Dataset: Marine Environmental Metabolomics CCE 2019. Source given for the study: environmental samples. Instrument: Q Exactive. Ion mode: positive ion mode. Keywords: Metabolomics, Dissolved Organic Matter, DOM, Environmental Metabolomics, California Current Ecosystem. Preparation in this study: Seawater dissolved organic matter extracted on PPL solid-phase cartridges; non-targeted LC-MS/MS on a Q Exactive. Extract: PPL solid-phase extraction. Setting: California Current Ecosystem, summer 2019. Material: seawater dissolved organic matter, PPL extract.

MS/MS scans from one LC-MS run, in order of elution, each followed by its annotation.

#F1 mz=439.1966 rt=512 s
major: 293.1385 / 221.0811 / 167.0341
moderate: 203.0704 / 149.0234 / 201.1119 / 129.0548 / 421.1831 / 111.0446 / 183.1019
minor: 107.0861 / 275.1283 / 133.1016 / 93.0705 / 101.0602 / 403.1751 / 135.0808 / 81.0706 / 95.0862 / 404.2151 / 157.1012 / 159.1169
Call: Ion formula probably C22H31O9+. This ion alone may not settle the call. (p = 0.56).
Fragment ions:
m/z 81.0706 C6H9+
m/z 93.0705 C7H9+
m/z 95.0862 C7H11+
m/z 101.0602 C5H9O2+
m/z 107.0861 C8H11+
m/z 111.0446 C6H7O2+
m/z 129.0548 C6H9O3+
m/z 133.1016 C10H13+
m/z 135.0808 C9H11O+
m/z 149.0234 C8H5O3+
m/z 157.1012 C12H13+
m/z 159.1169 C12H15+
m/z 167.0341 C8H7O4+
m/z 183.1019 C10H15O3+
m/z 201.1119 C10H17O4+
m/z 203.0704 C12H11O3+
m/z 221.0811 C12H13O4+
m/z 275.1283 C16H19O4+
m/z 293.1385 C16H21O5+
m/z 403.1751 C22H27O7+

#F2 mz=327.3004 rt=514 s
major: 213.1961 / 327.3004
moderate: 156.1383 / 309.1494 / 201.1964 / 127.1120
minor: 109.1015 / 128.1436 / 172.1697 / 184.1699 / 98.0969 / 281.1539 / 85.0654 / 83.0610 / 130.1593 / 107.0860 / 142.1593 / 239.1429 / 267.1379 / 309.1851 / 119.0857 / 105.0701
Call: Ion C19H39N2O2+, likely [M+H]+ of C19H38N2O2; structure open. (p = 0.84).
Fragment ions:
m/z 83.0610 C4H7N2+
m/z 85.0654 C5H9O+
m/z 98.0969 C6H12N+
m/z 105.0701 C8H9+
m/z 107.0860 C8H11+
m/z 109.1015 C8H13+
m/z 119.0857 C9H11+
m/z 127.1120 C8H15O+
m/z 128.1436 C8H18N+
m/z 130.1593 C8H20N+
m/z 142.1593 C9H20N+
m/z 156.1383 C9H18NO+
m/z 172.1697 C10H22NO+
m/z 184.1699 C11H22NO+
m/z 201.1964 C11H25N2O+
m/z 213.1961 C12H25N2O+
m/z 327.3004 precursor

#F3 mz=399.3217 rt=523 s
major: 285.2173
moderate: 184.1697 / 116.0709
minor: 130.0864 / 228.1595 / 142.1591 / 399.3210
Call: Ion formula probably C22H43N2O4+. (p = 0.56).
Fragment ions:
m/z 116.0709 C5H10NO2+
m/z 130.0864 C6H12NO2+
m/z 142.1591 C9H20N+
m/z 184.1697 C11H22NO+
m/z 228.1595 C12H22NO3+
m/z 285.2173 C15H29N2O3+
m/z 399.3210 precursor

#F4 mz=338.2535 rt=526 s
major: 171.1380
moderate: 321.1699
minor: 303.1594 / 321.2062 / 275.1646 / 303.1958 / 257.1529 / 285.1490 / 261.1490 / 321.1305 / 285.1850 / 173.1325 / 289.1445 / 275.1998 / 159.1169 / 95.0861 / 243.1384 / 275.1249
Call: Ion C16H36NO6+, likely [M+NH4]+ of C16H32O6; structure open. Class: Fatty Acyls. (p = 0.96).
Fragment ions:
m/z 171.1380 C10H19O2+
Ranked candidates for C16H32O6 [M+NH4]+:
2-[2-[2-(2-hydroxyethoxy)ethoxy]ethoxy]ethyl octanoate, CCCCCCCC(=O)OCCOCCOCCOCCO: 0.27
something else: 0.73

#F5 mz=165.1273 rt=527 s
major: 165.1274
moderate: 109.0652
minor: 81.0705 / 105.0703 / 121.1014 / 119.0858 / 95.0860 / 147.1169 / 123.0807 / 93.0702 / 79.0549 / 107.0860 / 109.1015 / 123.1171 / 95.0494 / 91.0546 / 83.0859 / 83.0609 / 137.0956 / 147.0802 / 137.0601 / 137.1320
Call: Ion formula C11H17O+; adduct and structure open. (p = 1.00).
Fragment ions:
m/z 79.0549 C6H7+
m/z 81.0705 C6H9+
m/z 83.0859 C6H11+
m/z 91.0546 C7H7+
m/z 93.0702 C7H9+
m/z 95.0494 C6H7O+
m/z 95.0860 C7H11+
m/z 105.0703 C8H9+
m/z 107.0860 C8H11+
m/z 109.0652 C7H9O+
m/z 109.1015 C8H13+
m/z 119.0858 C9H11+
m/z 121.1014 C9H13+
m/z 123.0807 C8H11O+
m/z 123.1171 C9H15+
m/z 137.0956 C9H13O+
m/z 137.1320 C10H17+
m/z 147.1169 C11H15+
m/z 165.1274 precursor
